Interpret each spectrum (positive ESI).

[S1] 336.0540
large, over 10%: 230.0457 [C12H8NO4+] 300.0329 [C15H10NO4S+ (2 H2O lost)] 318.0432 [C15H12NO5S+ (H2O lost)] | small, up to 10%: 102.0558 120.0814 173.0243 187.0396 198.0553 200.0342 212.0158 218.0459 230.0264 231.0115 240.0114 244.0617 258.0211 [C13H8NO3S+ (C2H6O3 lost)] 268.0070 276.0335 286.0175 290.0479 290.1496 336.0547 [precursor]
Best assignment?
C15H14NO6S+; most likely C15H13NO6S as [M+H]+. No structure assigned. Observed at 5.6 min.

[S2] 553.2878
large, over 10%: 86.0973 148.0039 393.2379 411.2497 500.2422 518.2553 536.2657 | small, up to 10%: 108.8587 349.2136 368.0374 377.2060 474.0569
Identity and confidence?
No annotation. Observed at 5.6 min.

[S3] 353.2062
large, over 10%: 79.0548 [C6H7+] 125.0599 [C7H9O2+] 194.1177 [C11H16NO2+] 307.2016 [C17H27N2O3+ (CH2O2 lost)] 353.2064 [precursor] | small, up to 10%: 81.0705 [C6H9+] 97.0653 [C6H9O+] 143.0858 157.1011 183.1494 209.1321 222.1126 [C12H16NO3+] 225.1636 227.1419 235.1481 245.1538 253.1587 271.1691 285.1844 297.1849 317.2261 335.2364
Annotation?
C18H29N2O5+; most likely C18H28N2O5 as [M+H]+. No structure assigned. Likely class: Carboxylic acids and derivatives. Observed at 5.7 min.

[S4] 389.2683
large, over 10%: 95.0860 [C7H11+] 145.1018 [C11H13+] 209.1318 [C16H17+] 227.1430 [C16H19O+] 235.1485 243.1382 [C16H19O2+] 245.1533 [C16H21O2+] 253.1593 271.1688 [C18H23O2+] 307.2420 [C23H31+ (CH6O4 lost)] 317.2271 [C24H29+ (H8O4 lost)] 335.2371 [C24H31O+ (3 H2O lost)] 353.2474 [C24H33O2+ (2 H2O lost)] 371.2581 [C24H35O3+ (H2O lost)] 389.2682 [precursor] | small, up to 10%: 157.1012 [C12H13+] 177.0887 197.1324 [C15H17+] 199.1476 [C15H19+] 211.1485 [C16H19+] 213.1627 [C16H21+] 297.1848
Which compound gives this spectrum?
Composition C24H37O4+; not identified further. Observed at 5.7 min.

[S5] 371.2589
large, over 10%: 317.2259 [C24H29+ (3 H2O lost)] 335.2368 [C24H31O+ (2 H2O lost)] 353.2470 [C24H33O2+ (H2O lost)] 371.2583 [precursor] | small, up to 10%: 86.0971 95.0861 [C7H11+] 105.0703 [C8H9+] 143.0857 [C11H11+] 147.1177 [C11H15+] 157.1019 [C12H13+] 159.1170 [C12H15+] 185.1328 [C14H17+] 197.1332 [C15H17+] 209.1334 [C16H17+] 211.1479 [C16H19+] 212.1274 225.1637 [C17H21+] 227.1425 [C16H19O+] 235.1478 243.1385 253.1586 [C18H21O+] 258.1112
What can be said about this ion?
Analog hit: 12-Ketolithocholic acid | CC(CCC(=O)O)C1CCC2C3CCC4CC(O)CCC4(C)C3CC(=O)C12C | [M+H-H2O]+ | delta -2.0157 | -H2. Ion formula C24H35O3+. The formula is firmer than the structure. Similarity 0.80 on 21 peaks. May be an in-source fragment of S4. Observed at 5.7 min.

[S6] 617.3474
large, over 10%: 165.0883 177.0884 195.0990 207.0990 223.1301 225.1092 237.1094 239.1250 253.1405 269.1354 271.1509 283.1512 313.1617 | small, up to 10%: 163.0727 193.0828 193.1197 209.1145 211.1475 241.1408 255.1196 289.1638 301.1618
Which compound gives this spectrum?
Not annotated. Observed at 5.7 min.

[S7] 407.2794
large, over 10%: 197.1329 [C15H17+] 213.1636 [C16H21+] 243.1380 307.2421 [C23H31+] 335.2372 [C24H31O+ (H8O4 lost)] 353.2475 [C24H33O2+ (3 H2O lost)] 371.2579 [C24H35O3+ (2 H2O lost)] 389.2690 [C24H37O4+ (H2O lost)] | small, up to 10%: 86.0973 145.1011 [C11H13+] 147.1168 [C11H15+] 159.1174 [C12H15+] 161.1329 [C12H17+] 199.1485 [C15H19+] 211.1489 [C16H19+] 225.1654 227.1437 231.1752 [C16H23O+] 245.1525 [C16H21O2+] 271.1688 317.2282 [C24H29+ (H10O5 lost)] 325.2537 [C23H33O+ (CH6O4 lost)]
Best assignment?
[M+H]+, C24H38O5, CC(CCC(=O)O)C1CCC2C3C(O)CC4CC(O)CCC4(C)C3CC(=O)C12C, 3-alpha-7-beta-12-keto [level 2] Stereochemistry is not determined. Observed at 5.7 min.

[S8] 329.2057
large, over 10%: 86.0970 [C5H12N+] 118.0865 [C5H12NO2+] 132.1021 [C6H14NO2+] 170.1179 [C9H16NO2+] 170.1540 [C10H20NO+] 184.1335 [C10H18NO2+] 198.1489 [C11H20NO2+] | small, up to 10%: 85.0656 98.9846 107.0864 156.1383 170.0816 182.1174 184.1697 198.0761 207.1572 212.1652 238.1796 [C14H24NO2+ (C2H5NO3 lost)] 252.1576 266.1757 284.1852 312.1992
What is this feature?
C16H29N2O5+; most likely C16H28N2O5 as [M+H]+. No structure assigned. Likely class: Carboxylic acids and derivatives. Observed at 5.7 min.

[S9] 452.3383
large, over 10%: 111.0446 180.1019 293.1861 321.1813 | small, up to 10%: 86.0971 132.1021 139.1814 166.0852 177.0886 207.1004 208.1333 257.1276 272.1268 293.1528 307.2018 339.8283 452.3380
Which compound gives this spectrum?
No confident match or formula. Observed at 5.7 min.

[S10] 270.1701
large, over 10%: 192.1382 [C12H18NO+ (C2H6O3 lost)] 210.1489 [C12H20NO2+ (C2H4O2 lost)] 238.1437 [C13H20NO3+ (CH4O lost)] | small, up to 10%: 93.0705 95.0861 108.0813 122.0963 136.0758 [C8H10NO+] 138.0911 139.0753 150.0914 164.1434 [C11H18N+] 229.1545
Best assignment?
Composition C14H24NO4+; not identified further. Observed at 5.7 min.

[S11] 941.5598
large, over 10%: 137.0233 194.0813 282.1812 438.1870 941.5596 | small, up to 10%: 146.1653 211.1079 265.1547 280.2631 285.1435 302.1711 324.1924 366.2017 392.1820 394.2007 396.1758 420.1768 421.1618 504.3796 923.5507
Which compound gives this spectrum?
No confident match or formula. Observed at 5.7 min.

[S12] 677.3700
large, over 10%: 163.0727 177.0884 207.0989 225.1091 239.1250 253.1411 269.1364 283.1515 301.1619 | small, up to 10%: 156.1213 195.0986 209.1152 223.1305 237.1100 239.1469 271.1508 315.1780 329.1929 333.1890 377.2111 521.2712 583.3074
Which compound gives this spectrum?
No annotation. Observed at 5.7 min.

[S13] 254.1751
large, over 10%: 152.1071 [C9H14NO+] 208.1697 [C13H22NO+ (CH2O2 lost)] 254.1753 [precursor] | small, up to 10%: 140.1070 166.1224 180.1748 [C12H22N+ (C2H2O3 lost)] 194.0813 213.1602
What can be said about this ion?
C14H24NO3+; most likely C14H23NO3 as [M+H]+. No structure assigned. Likely class: Carboxylic acids and derivatives. Observed at 5.7 min.
Structure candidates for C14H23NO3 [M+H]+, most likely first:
  CC(C)C1CC(C2CC(C(C)C)C(=O)O2)NC1=O, p=11%
  CC(C)CC(NC1=CC(=O)CC(C)(C)C1)C(=O)O (in silico), p=3%
  something else, p=86%

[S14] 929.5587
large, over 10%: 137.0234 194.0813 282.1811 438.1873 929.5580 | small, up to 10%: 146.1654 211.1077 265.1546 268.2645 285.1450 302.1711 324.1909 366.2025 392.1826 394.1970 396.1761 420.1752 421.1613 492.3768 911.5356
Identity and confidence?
Unassigned. Observed at 5.8 min.

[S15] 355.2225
large, over 10%: 86.0970 [C5H12N+] 128.0708 [C6H10NO2+] 150.1280 [C10H16N+] 196.1333 [C11H18NO2+] 210.1491 [C12H20NO2+] 309.2174 [C17H29N2O3+ (CH2O2 lost)] | small, up to 10%: 82.0659 110.0608 124.0761 125.0600 139.0575 140.0711 142.0869 154.0859 178.1233 [C11H16NO+] 236.1290 237.1124 292.1963 293.1742 310.2028 323.1960 355.2265 [precursor]
Annotation?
C18H31N2O5+; most likely C18H30N2O5 as [M+H]+. No structure assigned. Likely class: Carboxylic acids and derivatives. Observed at 5.8 min.

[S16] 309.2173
large, over 10%: 120.0810 [C8H10N+] 180.1018 [C10H14NO2+] 204.1382 [C13H18NO+] 264.1592 [C15H22NO3+ (C2H7N lost)] | small, up to 10%: 85.0653 121.0649 131.0490 163.0753 232.1333 [C14H18NO2+ (C3H11NO lost)] 291.1954
Which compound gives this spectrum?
Composition C17H29N2O3+; not identified further. Likely class: Carboxylic acids and derivatives. Observed at 5.8 min.

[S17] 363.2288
large, over 10%: 86.0970 [C5H12N+] 120.0810 [C8H10N+] 204.1383 [C13H18NO+] 232.1332 [C14H18NO2+] | small, up to 10%: 85.0652 91.0547 [C7H7+] 105.0338 118.0866 132.1019 [C6H14NO2+] 166.0863 [C9H12NO2+] 170.1173 170.1540 [C10H20NO+] 198.1489 [C11H20NO2+] 218.1181
Which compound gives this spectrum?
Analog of Phe-C6:0 (CCCCCC(=O)NC(Cc1ccccc1)C(=O)O); mass difference +99.0684, +C5H9NO. Formula C20H30N2O4, [M+H]+. The formula is firmer than the structure. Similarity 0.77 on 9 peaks. Observed at 5.8 min.

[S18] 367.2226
large, over 10%: 111.0808 [C7H11O+] 139.0754 [C8H11O2+] 153.0916 [C9H13O2+] 208.1333 [C12H18NO2+] 222.1496 [C13H20NO2+] 229.1552 [C11H21N2O3+] 321.2181 [C18H29N2O3+ (CH2O2 lost)] 367.2240 [precursor] | small, up to 10%: 86.0970 93.0707 [C7H9+] 95.0864 [C7H11+] 122.0969 125.0966 [C8H13O+] 181.1342 [C10H17N2O+] 183.1498 [C10H19N2O+] 190.1233 [C12H16NO+] 194.0822 218.1167 [C13H16NO2+] 222.1679 236.1288 [C13H18NO3+] 268.1339 326.2166
Which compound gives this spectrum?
C19H31N2O5+; most likely C19H30N2O5 as [M+H]+. No structure assigned. Likely class: Carboxylic acids and derivatives. Observed at 5.8 min.

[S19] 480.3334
large, over 10%: 90.0555 [C3H8NO2+] 172.0968 [C8H14NO3+] 209.1321 [C16H17+] 213.1640 [C16H21+] 227.1428 [C16H19O+] 319.2419 [C24H31+] 337.2520 [C24H33O+] 426.3000 [C27H40NO3+ (3 H2O lost)] 444.3086 [C27H42NO4+ (2 H2O lost)] | small, up to 10%: 81.0699 [C6H9+] 95.0858 [C7H11+] 107.0859 [C8H11+] 145.1013 [C11H13+] 159.1169 [C12H15+] 199.1481 [C15H19+] 201.1640 211.1491 [C16H19+] 225.1638 [C17H21+] 227.1802 [C17H23+] 237.1634 [C18H21+] 241.1951 [C18H25+] 309.2595
What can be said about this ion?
[M+H]+, C27H45NO6, CC(NC(=O)CCC(C)C1CCC2C3C(O)CC4CC(O)CCC4(C)C3CC(O)C12C)C(=O)O, Ala-CA [level 2]. Observed at 5.8 min.

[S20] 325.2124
large, over 10%: 86.0969 [C5H12N+] 110.0603 [C6H8NO+] 166.1227 [C10H16NO+] 194.1176 [C11H16NO2+] 325.2129 [precursor] | small, up to 10%: 100.0762 [C5H10NO+] 112.0765 124.0760 128.0710 132.1021 138.1280 140.0712 156.0660 168.1390 [C10H18NO+] 180.1385 [C11H18NO+] 184.1339 [C10H18NO2+] 193.1348 208.1330 212.1283 [C11H18NO3+] 269.1490 279.2074 280.0986
Best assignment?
Composition C17H29N2O4+; not identified further. Likely class: Carboxylic acids and derivatives. Observed at 5.8 min.

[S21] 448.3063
large, over 10%: 145.1010 [C11H13+] 149.1330 [C11H17+] 199.1480 [C15H19+] 309.2576 [C23H33+] 319.2428 [C24H31+] 337.2525 [C24H33O+] 355.2636 [C24H35O2+ (C2H7NO3 lost)] 373.2731 [C24H37O3+ (C2H5NO2 lost)] 412.2812 430.2943 [C26H40NO4+ (H2O lost)] 448.3062 [precursor] | small, up to 10%: 76.0399 [C2H6NO2+] 86.0971 [C5H12N+] 95.0861 [C7H11+] 133.1016 [C10H13+] 147.1166 [C11H15+] 201.1637 [C15H21+] 209.1321 [C16H17+] 213.1642 [C16H21+] 215.1784 [C16H23+] 227.1430 [C16H19O+] 245.1527 [C16H21O2+]
Identity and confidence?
Composition C26H42NO5+; not identified further. Likely class: Steroids and steroid derivatives. Observed at 5.8 min.

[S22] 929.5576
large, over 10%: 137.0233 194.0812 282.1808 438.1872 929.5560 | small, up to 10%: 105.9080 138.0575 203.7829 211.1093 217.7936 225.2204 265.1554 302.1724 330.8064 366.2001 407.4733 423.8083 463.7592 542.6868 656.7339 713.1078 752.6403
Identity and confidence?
Not annotated. Observed at 5.9 min.

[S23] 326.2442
large, over 10%: 122.0966 [C8H12N+] 136.1122 [C9H14N+] 235.1804 [C14H23N2O+ (C3H9NO2 lost)] 281.1859 [C15H25N2O3+ (C2H7N lost)] | small, up to 10%: 80.0499 86.0970 166.1225 [C10H16NO+] 167.1159 167.1282 179.0068 237.1955 239.0233 255.2116 273.2213
What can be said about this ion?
Composition C17H32N3O3+; not identified further. This ion alone may not settle the call. Observed at 5.9 min.

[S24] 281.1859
large, over 10%: 80.0501 [C5H6N+] 122.0966 [C8H12N+] 136.1121 [C9H14N+] 167.1179 [C9H15N2O+] 235.1804 [C14H23N2O+ (CH2O2 lost)] 237.1960 [C14H25N2O+ (CO2 lost)] 263.1751 [C15H23N2O2+ (H2O lost)] 281.1857 [precursor] | small, up to 10%: 86.0970 94.0655 97.0765 107.0732 125.0711 [C6H9N2O+] 151.0866 151.1227 152.0945 165.1385 166.1101 181.1334 [C10H17N2O+] 194.1413 195.1489 [C11H19N2O+ (C4H6O2 lost)] 207.1855 [C13H23N2+ (C2H2O3 lost)]
Identity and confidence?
Composition C15H25N2O3+; not identified further. Observed at 5.9 min.

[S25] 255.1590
large, over 10%: 109.1015 [C8H13+] 139.0754 [C8H11O2+] 195.1380 [C12H19O2+ (C2H4O2 lost)] 255.1583 [precursor] | small, up to 10%: 95.0861 [C7H11+] 111.0807 115.0546 123.1173 125.0961 135.0803 137.0961 [C9H13O+] 149.1325 [C11H17+] 151.1482 [C11H19+] 153.0914 167.1430 [C11H19O+ (C3H4O3 lost)] 175.1481 191.0860 191.1431 193.1011 193.1587 237.0907 237.1475
What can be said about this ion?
C14H23O4+; most likely C14H22O4 as [M+H]+. No structure assigned. Observed at 5.9 min.

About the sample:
Sample origin: Alteromonas
Mass spectrometer: Q Exactive
Extract: PPL SPE, acidified to pH 2
Genotype: wild type
Medium: iron-free medium
Method: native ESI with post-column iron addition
Study: Altermonas Iron Limiting Media Metabolomic Profling
Keywords: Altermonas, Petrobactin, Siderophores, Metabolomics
